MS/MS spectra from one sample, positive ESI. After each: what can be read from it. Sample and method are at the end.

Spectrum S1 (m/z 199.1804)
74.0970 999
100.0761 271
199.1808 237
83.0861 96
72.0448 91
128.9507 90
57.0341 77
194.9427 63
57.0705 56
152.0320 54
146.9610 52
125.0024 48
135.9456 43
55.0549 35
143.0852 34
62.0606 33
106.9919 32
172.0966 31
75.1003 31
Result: Likely formula C11H22N2O ([M+H]+, ion C11H23N2O+). Likely class: Organic carbonic acids and derivatives. (p = 0.95). Eluted at 5.5 min.
Fragment ions: 57.0341 = C3H5O+; 57.0705 = C4H9+; 72.0448 = C3H6NO+; 74.0970 = C4H12N+; 83.0861 = C6H11+; 100.0761 = C5H10NO+ (loss of C6H13N); 199.1808 = C11H23N2O+ precursor
Chance of each structure for C11H22N2O [M+H]+: 3-cyclohexyl-1,1-diethylurea, CCN(CC)C(=O)NC1CCCCC1, p=0.45; not listed, p=0.55

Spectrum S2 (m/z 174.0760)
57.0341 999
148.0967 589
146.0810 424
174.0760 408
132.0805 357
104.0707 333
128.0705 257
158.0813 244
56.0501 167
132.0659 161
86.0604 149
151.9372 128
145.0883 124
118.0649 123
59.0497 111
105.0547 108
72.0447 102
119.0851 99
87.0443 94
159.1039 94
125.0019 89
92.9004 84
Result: Ion formula C7H12NO4+; adduct and structure open. (p = 0.98). Eluted at 5.5 min.
Fragment ions: 56.0501 = C3H6N+; 57.0341 = C3H5O+; 59.0497 = C3H7O+; 72.0447 = C3H6NO+; 86.0604 = C4H8NO+ (loss of C3H4O3); 87.0443 = C4H7O2+ (loss of C3H5NO2); 104.0707 = C4H10NO2+ (loss of C3H2O2); 105.0547 = C4H9O3+ (loss of C3H3NO); 128.0705 = C6H10NO2+ (loss of CH2O2); 132.0659 = C5H10NO3+ (loss of C2H2O); 146.0810 = C6H12NO3+ (loss of CO); 174.0760 = C7H12NO4+ precursor

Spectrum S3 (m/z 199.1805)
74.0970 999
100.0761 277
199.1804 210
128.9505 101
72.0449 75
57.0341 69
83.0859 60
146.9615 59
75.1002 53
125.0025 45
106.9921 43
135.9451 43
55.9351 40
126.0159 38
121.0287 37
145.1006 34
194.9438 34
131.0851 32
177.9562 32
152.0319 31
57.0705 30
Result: Likely formula C11H22N2O ([M+H]+, ion C11H23N2O+). Likely class: Organic carbonic acids and derivatives. (p = 0.97). Eluted at 5.5 min.
Fragment ions: 57.0341 = C3H5O+; 72.0449 = C3H6NO+; 74.0970 = C4H12N+; 83.0859 = C6H11+; 100.0761 = C5H10NO+ (loss of C6H13N); 199.1804 = C11H23N2O+ precursor
Chance of each structure for C11H22N2O [M+H]+: 3-cyclohexyl-1,1-diethylurea, CCN(CC)C(=O)NC1CCCCC1, p=0.45; not listed, p=0.55

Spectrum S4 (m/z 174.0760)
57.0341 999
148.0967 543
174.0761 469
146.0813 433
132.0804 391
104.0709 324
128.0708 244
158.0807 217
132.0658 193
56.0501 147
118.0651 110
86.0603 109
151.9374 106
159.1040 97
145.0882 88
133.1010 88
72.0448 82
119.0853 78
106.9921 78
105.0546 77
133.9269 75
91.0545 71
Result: Ion formula C7H12NO4+; adduct and structure open. (p = 0.98). Eluted at 5.6 min.
Fragment ions: 56.0501 = C3H6N+; 57.0341 = C3H5O+; 72.0448 = C3H6NO+; 86.0603 = C4H8NO+ (loss of C3H4O3); 104.0709 = C4H10NO2+ (loss of C3H2O2); 105.0546 = C4H9O3+ (loss of C3H3NO); 128.0708 = C6H10NO2+ (loss of CH2O2); 132.0658 = C5H10NO3+ (loss of C2H2O); 146.0813 = C6H12NO3+ (loss of CO); 174.0761 = C7H12NO4+ precursor

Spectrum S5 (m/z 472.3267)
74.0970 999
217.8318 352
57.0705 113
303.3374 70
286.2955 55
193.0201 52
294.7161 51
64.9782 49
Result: Unassigned. Eluted at 5.6 min.

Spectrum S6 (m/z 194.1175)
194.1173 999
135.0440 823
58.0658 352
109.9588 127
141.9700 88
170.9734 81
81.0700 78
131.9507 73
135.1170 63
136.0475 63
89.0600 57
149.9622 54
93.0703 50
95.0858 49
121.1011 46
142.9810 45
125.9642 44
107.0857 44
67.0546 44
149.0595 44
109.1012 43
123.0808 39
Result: Ion formula C11H16NO2+; adduct and structure open. (p = 0.96). Eluted at 5.6 min.
Fragment ions: 58.0658 = C3H8N+; 67.0546 = C5H7+; 81.0700 = C6H9+; 93.0703 = C7H9+; 95.0858 = C7H11+ (loss of C4H5NO2); 107.0857 = C8H11+ (loss of C3H5NO2); 109.1012 = C8H13+ (loss of C3H3NO2); 123.0808 = C8H11O+ (loss of C3H5NO); 135.0440 = C8H7O2+ (loss of C3H9N); 135.1170 = C10H15+ (loss of CHNO2); 149.0595 = C9H9O2+ (loss of C2H7N); 194.1173 = C11H16NO2+ precursor

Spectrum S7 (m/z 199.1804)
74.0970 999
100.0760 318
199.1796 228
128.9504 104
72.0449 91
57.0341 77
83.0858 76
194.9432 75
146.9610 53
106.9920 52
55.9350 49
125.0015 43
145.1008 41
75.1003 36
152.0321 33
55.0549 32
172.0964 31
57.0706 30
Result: Likely formula C11H22N2O ([M+H]+, ion C11H23N2O+). Likely class: Organic carbonic acids and derivatives. (p = 0.97). Eluted at 5.6 min.
Fragment ions: 57.0341 = C3H5O+; 72.0449 = C3H6NO+; 74.0970 = C4H12N+; 83.0858 = C6H11+; 100.0760 = C5H10NO+ (loss of C6H13N); 199.1796 = C11H23N2O+ precursor
Chance of each structure for C11H22N2O [M+H]+: 3-cyclohexyl-1,1-diethylurea, CCN(CC)C(=O)NC1CCCCC1, p=0.45; not listed, p=0.55

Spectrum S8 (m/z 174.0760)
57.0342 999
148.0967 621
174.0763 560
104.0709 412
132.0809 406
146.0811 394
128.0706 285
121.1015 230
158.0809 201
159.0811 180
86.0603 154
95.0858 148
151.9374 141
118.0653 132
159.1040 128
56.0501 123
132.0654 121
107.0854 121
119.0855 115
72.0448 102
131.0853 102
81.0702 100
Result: Ion formula C7H12NO4+; adduct and structure open. (p = 0.98). Eluted at 5.7 min.
Fragment ions: 56.0501 = C3H6N+; 57.0342 = C3H5O+; 72.0448 = C3H6NO+; 81.0702 = C6H9+ (loss of CH3NO4); 86.0603 = C4H8NO+ (loss of C3H4O3); 104.0709 = C4H10NO2+ (loss of C3H2O2); 128.0706 = C6H10NO2+ (loss of CH2O2); 132.0654 = C5H10NO3+ (loss of C2H2O); 146.0811 = C6H12NO3+ (loss of CO); 174.0763 = C7H12NO4+ precursor

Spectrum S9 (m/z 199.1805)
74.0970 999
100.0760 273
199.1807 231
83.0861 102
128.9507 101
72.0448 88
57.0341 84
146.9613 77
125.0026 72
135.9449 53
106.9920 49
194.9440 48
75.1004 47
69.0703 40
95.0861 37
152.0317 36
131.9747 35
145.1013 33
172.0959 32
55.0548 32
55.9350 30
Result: Likely formula C11H22N2O ([M+H]+, ion C11H23N2O+). Likely class: Organic carbonic acids and derivatives. (p = 0.98). Eluted at 5.7 min.
Fragment ions: 57.0341 = C3H5O+; 69.0703 = C5H9+; 72.0448 = C3H6NO+; 74.0970 = C4H12N+; 83.0861 = C6H11+; 100.0760 = C5H10NO+ (loss of C6H13N); 199.1807 = C11H23N2O+ precursor
Chance of each structure for C11H22N2O [M+H]+: 3-cyclohexyl-1,1-diethylurea, CCN(CC)C(=O)NC1CCCCC1, p=0.45; not listed, p=0.55

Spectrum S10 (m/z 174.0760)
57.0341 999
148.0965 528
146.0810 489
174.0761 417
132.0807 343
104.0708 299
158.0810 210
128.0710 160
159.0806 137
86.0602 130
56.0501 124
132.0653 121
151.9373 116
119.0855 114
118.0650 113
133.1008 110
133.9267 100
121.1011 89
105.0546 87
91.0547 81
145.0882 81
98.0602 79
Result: Ion formula C7H12NO4+; adduct and structure open. (p = 0.98). Eluted at 5.8 min.
Fragment ions: 56.0501 = C3H6N+; 57.0341 = C3H5O+; 86.0602 = C4H8NO+ (loss of C3H4O3); 98.0602 = C5H8NO+ (loss of C2H4O3); 104.0708 = C4H10NO2+ (loss of C3H2O2); 105.0546 = C4H9O3+ (loss of C3H3NO); 128.0710 = C6H10NO2+ (loss of CH2O2); 132.0653 = C5H10NO3+ (loss of C2H2O); 146.0810 = C6H12NO3+ (loss of CO); 174.0761 = C7H12NO4+ precursor

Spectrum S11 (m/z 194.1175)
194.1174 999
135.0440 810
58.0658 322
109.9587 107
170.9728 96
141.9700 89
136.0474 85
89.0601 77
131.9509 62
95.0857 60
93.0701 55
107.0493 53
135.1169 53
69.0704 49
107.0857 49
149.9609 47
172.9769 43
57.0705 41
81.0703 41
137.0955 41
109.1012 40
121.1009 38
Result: Ion formula C11H16NO2+; adduct and structure open. (p = 0.96). Eluted at 5.8 min.
Fragment ions: 57.0705 = C4H9+; 58.0658 = C3H8N+; 69.0704 = C5H9+; 81.0703 = C6H9+; 93.0701 = C7H9+; 95.0857 = C7H11+ (loss of C4H5NO2); 107.0493 = C7H7O+ (loss of C4H9NO); 107.0857 = C8H11+ (loss of C3H5NO2); 109.1012 = C8H13+ (loss of C3H3NO2); 135.0440 = C8H7O2+ (loss of C3H9N); 135.1169 = C10H15+ (loss of CHNO2); 137.0955 = C9H13O+ (loss of C2H3NO); 194.1174 = C11H16NO2+ precursor

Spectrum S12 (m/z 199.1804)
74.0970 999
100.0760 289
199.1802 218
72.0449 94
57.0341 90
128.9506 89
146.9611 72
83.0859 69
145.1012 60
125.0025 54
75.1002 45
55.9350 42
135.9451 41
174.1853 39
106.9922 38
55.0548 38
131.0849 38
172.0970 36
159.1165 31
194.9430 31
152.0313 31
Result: Likely formula C11H22N2O ([M+H]+, ion C11H23N2O+). Likely class: Organic carbonic acids and derivatives. (p = 0.97). Eluted at 5.8 min.
Fragment ions: 57.0341 = C3H5O+; 72.0449 = C3H6NO+; 74.0970 = C4H12N+; 83.0859 = C6H11+; 100.0760 = C5H10NO+ (loss of C6H13N); 199.1802 = C11H23N2O+ precursor
Chance of each structure for C11H22N2O [M+H]+: 3-cyclohexyl-1,1-diethylurea, CCN(CC)C(=O)NC1CCCCC1, p=0.45; not listed, p=0.55

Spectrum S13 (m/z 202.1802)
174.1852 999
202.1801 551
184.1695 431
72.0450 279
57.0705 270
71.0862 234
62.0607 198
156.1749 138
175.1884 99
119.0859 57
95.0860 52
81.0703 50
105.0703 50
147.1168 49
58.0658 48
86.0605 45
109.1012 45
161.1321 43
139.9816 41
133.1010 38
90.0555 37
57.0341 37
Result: Likely formula C11H23NO2 ([M+H]+, ion C11H24NO2+). Likely class: Carboxylic acids and derivatives. (p = 0.97). Eluted at 5.9 min.
Fragment ions: 57.0705 = C4H9+; 58.0658 = C3H8N+; 62.0607 = C2H8NO+; 71.0862 = C5H11+; 72.0450 = C3H6NO+; 81.0703 = C6H9+; 86.0605 = C4H8NO+; 95.0860 = C7H11+; 105.0703 = C8H9+ (loss of C3H15NO2); 109.1012 = C8H13+ (loss of C3H11NO2); 156.1749 = C10H22N+ (loss of CH2O2); 174.1852 = C10H24NO+ (loss of CO); 184.1695 = C11H22NO+ (loss of H2O); 202.1801 = C11H24NO2+ precursor
Chance of each structure for C11H23NO2 [M+H]+: CCCCCCCCN(C=O)CCO (in silico), p=0.19; not listed, p=0.81

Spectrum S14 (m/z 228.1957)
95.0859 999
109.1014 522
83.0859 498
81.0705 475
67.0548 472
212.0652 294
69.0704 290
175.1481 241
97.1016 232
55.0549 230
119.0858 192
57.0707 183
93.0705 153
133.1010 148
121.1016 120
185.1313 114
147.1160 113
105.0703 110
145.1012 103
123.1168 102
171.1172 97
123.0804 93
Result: Ion formula C13H26NO2+; adduct and structure open. (p = 1.00). Eluted at 5.9 min.
Fragment ions: 55.0549 = C4H7+; 57.0707 = C4H9+; 67.0548 = C5H7+; 69.0704 = C5H9+; 81.0705 = C6H9+; 83.0859 = C6H11+; 93.0705 = C7H9+; 95.0859 = C7H11+; 97.1016 = C7H13+; 105.0703 = C8H9+; 109.1014 = C8H13+; 119.0858 = C9H11+; 123.0804 = C8H11O+; 123.1168 = C9H15+; 175.1481 = C13H19+ (loss of 2 H2O + NH3)

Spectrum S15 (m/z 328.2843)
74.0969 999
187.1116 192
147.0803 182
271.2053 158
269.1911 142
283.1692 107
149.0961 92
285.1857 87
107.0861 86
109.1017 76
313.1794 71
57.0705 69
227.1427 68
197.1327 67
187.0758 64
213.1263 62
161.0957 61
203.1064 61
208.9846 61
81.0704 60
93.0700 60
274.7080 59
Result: Ion formula C19H38NO3+; adduct and structure open. (p = 0.99). Eluted at 5.9 min.
Fragment ions: 57.0705 = C4H9+; 74.0969 = C4H12N+; 81.0704 = C6H9+; 93.0700 = C7H9+; 107.0861 = C8H11+; 109.1017 = C8H13+; 147.0803 = C10H11O+; 149.0961 = C10H13O+; 161.0957 = C11H13O+

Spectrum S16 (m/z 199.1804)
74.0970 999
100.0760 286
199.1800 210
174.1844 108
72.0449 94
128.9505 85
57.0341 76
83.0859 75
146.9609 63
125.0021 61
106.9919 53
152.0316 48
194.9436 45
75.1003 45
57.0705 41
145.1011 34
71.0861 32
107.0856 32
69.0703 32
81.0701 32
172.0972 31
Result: Likely formula C11H22N2O ([M+H]+, ion C11H23N2O+). Likely class: Organic carbonic acids and derivatives. (p = 0.96). Eluted at 5.9 min.
Fragment ions: 57.0341 = C3H5O+; 57.0705 = C4H9+; 72.0449 = C3H6NO+; 74.0970 = C4H12N+; 83.0859 = C6H11+; 100.0760 = C5H10NO+ (loss of C6H13N); 199.1800 = C11H23N2O+ precursor
Chance of each structure for C11H22N2O [M+H]+: 3-cyclohexyl-1,1-diethylurea, CCN(CC)C(=O)NC1CCCCC1, p=0.45; not listed, p=0.55

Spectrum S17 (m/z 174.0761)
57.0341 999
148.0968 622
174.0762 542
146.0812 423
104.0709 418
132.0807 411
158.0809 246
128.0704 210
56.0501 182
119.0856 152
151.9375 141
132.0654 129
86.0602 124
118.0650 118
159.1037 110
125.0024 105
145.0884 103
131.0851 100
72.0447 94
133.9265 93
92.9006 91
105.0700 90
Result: Ion formula C7H12NO4+; adduct and structure open. (p = 0.98). Eluted at 5.9 min.
Fragment ions: 56.0501 = C3H6N+; 57.0341 = C3H5O+; 72.0447 = C3H6NO+; 86.0602 = C4H8NO+ (loss of C3H4O3); 104.0709 = C4H10NO2+ (loss of C3H2O2); 128.0704 = C6H10NO2+ (loss of CH2O2); 132.0654 = C5H10NO3+ (loss of C2H2O); 146.0812 = C6H12NO3+ (loss of CO); 174.0762 = C7H12NO4+ precursor

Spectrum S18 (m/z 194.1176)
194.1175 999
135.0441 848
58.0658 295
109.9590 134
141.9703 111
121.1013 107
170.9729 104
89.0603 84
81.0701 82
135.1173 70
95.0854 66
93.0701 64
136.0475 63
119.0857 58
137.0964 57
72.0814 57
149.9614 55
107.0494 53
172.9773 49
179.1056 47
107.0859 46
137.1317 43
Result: Ion formula C11H16NO2+; adduct and structure open. (p = 0.96). Eluted at 6.0 min.
Fragment ions: 58.0658 = C3H8N+; 72.0814 = C4H10N+; 81.0701 = C6H9+; 93.0701 = C7H9+; 95.0854 = C7H11+ (loss of C4H5NO2); 107.0494 = C7H7O+ (loss of C4H9NO); 107.0859 = C8H11+ (loss of C3H5NO2); 119.0857 = C9H11+ (loss of C2H5NO2); 135.0441 = C8H7O2+ (loss of C3H9N); 135.1173 = C10H15+ (loss of CHNO2); 137.0964 = C9H13O+ (loss of C2H3NO); 194.1175 = C11H16NO2+ precursor

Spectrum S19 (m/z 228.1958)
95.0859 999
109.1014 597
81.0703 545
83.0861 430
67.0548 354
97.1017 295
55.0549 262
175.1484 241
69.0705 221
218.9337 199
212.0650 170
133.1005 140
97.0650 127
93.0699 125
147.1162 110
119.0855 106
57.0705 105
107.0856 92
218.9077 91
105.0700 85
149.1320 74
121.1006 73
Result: Ion formula C13H26NO2+; adduct and structure open. (p = 1.00). Eluted at 6.0 min.
Fragment ions: 55.0549 = C4H7+; 57.0705 = C4H9+; 67.0548 = C5H7+; 69.0705 = C5H9+; 81.0703 = C6H9+; 83.0861 = C6H11+; 93.0699 = C7H9+; 95.0859 = C7H11+; 97.0650 = C6H9O+; 97.1017 = C7H13+; 105.0700 = C8H9+; 107.0856 = C8H11+; 109.1014 = C8H13+; 119.0855 = C9H11+; 147.1162 = C11H15+ (loss of C2H11NO2); 149.1320 = C11H17+ (loss of C2H9NO2); 175.1484 = C13H19+ (loss of 2 H2O + NH3)

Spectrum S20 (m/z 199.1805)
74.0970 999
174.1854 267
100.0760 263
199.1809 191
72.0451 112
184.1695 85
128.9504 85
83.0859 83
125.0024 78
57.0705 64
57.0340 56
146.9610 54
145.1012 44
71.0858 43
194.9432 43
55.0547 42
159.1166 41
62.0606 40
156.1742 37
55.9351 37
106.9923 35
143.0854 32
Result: Likely formula C11H22N2O ([M+H]+, ion C11H23N2O+). Likely class: Organic carbonic acids and derivatives. (p = 0.94). Eluted at 6.0 min.
Fragment ions: 55.0547 = C4H7+; 57.0340 = C3H5O+; 57.0705 = C4H9+; 62.0606 = C2H8NO+; 71.0858 = C5H11+; 72.0451 = C3H6NO+; 74.0970 = C4H12N+; 83.0859 = C6H11+; 100.0760 = C5H10NO+ (loss of C6H13N); 199.1809 = C11H23N2O+ precursor
Chance of each structure for C11H22N2O [M+H]+: 3-cyclohexyl-1,1-diethylurea, CCN(CC)C(=O)NC1CCCCC1, p=0.45; not listed, p=0.55

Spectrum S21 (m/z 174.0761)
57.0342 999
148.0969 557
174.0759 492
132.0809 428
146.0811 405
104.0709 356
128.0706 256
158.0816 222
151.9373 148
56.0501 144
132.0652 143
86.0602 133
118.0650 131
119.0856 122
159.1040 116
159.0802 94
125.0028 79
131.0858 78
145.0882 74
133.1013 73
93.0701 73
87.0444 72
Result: Ion formula C7H12NO4+; adduct and structure open. (p = 0.98). Eluted at 6.0 min.
Fragment ions: 56.0501 = C3H6N+; 57.0342 = C3H5O+; 86.0602 = C4H8NO+ (loss of C3H4O3); 87.0444 = C4H7O2+ (loss of C3H5NO2); 104.0709 = C4H10NO2+ (loss of C3H2O2); 128.0706 = C6H10NO2+ (loss of CH2O2); 132.0652 = C5H10NO3+ (loss of C2H2O); 146.0811 = C6H12NO3+ (loss of CO); 174.0759 = C7H12NO4+ precursor

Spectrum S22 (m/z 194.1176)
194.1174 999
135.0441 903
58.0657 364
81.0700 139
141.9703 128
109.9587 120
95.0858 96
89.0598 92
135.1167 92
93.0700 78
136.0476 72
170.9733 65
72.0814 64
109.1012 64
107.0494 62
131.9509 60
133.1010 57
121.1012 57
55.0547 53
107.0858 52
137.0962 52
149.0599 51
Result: Ion formula C11H16NO2+; adduct and structure open. (p = 1.00). Eluted at 6.1 min.
Fragment ions: 55.0547 = C4H7+; 58.0657 = C3H8N+; 72.0814 = C4H10N+; 81.0700 = C6H9+; 93.0700 = C7H9+; 95.0858 = C7H11+ (loss of C4H5NO2); 107.0494 = C7H7O+ (loss of C4H9NO); 107.0858 = C8H11+ (loss of C3H5NO2); 109.1012 = C8H13+ (loss of C3H3NO2); 135.0441 = C8H7O2+ (loss of C3H9N); 135.1167 = C10H15+ (loss of CHNO2); 137.0962 = C9H13O+ (loss of C2H3NO); 149.0599 = C9H9O2+ (loss of C2H7N); 194.1174 = C11H16NO2+ precursor
Chance of each structure for C11H16NO2 [M]+: (4-carboxyphenyl)methyl-trimethylazanium, C[N+](C)(C)Cc1ccc(C(=O)O)cc1, p=0.30; not listed, p=0.70

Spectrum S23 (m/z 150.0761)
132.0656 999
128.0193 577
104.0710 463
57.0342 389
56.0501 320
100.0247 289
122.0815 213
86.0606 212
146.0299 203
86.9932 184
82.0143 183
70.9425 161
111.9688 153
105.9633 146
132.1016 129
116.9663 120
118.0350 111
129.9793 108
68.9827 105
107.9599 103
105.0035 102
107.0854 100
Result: Likely formula C5H11NO4 ([M+H]+, ion C5H12NO4+). (p = 0.94). Eluted at 6.1 min.
Fragment ions: 56.0501 = C3H6N+ (loss of C2H6O4); 57.0342 = C3H5O+ (loss of C2H7NO3); 86.0606 = C4H8NO+ (loss of CH2O2 + H2O); 104.0710 = C4H10NO2+ (loss of CH2O2); 122.0815 = C4H12NO3+ (loss of CO); 132.0656 = C5H10NO3+ (loss of H2O)

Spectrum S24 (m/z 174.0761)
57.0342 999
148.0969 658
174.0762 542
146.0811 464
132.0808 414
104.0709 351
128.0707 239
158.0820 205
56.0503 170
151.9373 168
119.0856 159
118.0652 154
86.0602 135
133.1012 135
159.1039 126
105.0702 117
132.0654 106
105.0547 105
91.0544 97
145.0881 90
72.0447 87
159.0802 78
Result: Ion formula C7H12NO4+; adduct and structure open. (p = 0.98). Eluted at 6.1 min.
Fragment ions: 56.0503 = C3H6N+; 57.0342 = C3H5O+; 72.0447 = C3H6NO+; 86.0602 = C4H8NO+ (loss of C3H4O3); 104.0709 = C4H10NO2+ (loss of C3H2O2); 105.0547 = C4H9O3+ (loss of C3H3NO); 128.0707 = C6H10NO2+ (loss of CH2O2); 132.0654 = C5H10NO3+ (loss of C2H2O); 146.0811 = C6H12NO3+ (loss of CO); 174.0762 = C7H12NO4+ precursor

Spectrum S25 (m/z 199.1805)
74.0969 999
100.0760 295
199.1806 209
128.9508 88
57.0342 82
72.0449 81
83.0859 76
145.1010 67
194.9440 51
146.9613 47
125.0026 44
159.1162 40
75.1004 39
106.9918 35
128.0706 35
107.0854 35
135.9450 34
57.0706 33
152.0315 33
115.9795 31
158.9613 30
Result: Likely formula C11H22N2O ([M+H]+, ion C11H23N2O+). Likely class: Organic carbonic acids and derivatives. (p = 0.96). Eluted at 6.2 min.
Fragment ions: 57.0342 = C3H5O+; 72.0449 = C3H6NO+; 74.0969 = C4H12N+; 83.0859 = C6H11+; 100.0760 = C5H10NO+ (loss of C6H13N); 199.1806 = C11H23N2O+ precursor
Chance of each structure for C11H22N2O [M+H]+: 3-cyclohexyl-1,1-diethylurea, CCN(CC)C(=O)NC1CCCCC1, p=0.45; not listed, p=0.55

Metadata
Source given for the study: environmental samples
Acquired on: Q Exactive HF
Preparation in this study: Soil extracts analysed by LC-MS/MS on a Q Exactive HF in positive mode.
Study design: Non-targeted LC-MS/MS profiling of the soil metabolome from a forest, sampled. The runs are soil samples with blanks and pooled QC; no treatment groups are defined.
Setting: forest
Material: forest soil
Method: positive mode LC-MS/MS, Q Exactive HF
Title: Tuebingen Forest Soil Meta-Metabolome
Tags: Soil, Meta-Metabolome
Accession: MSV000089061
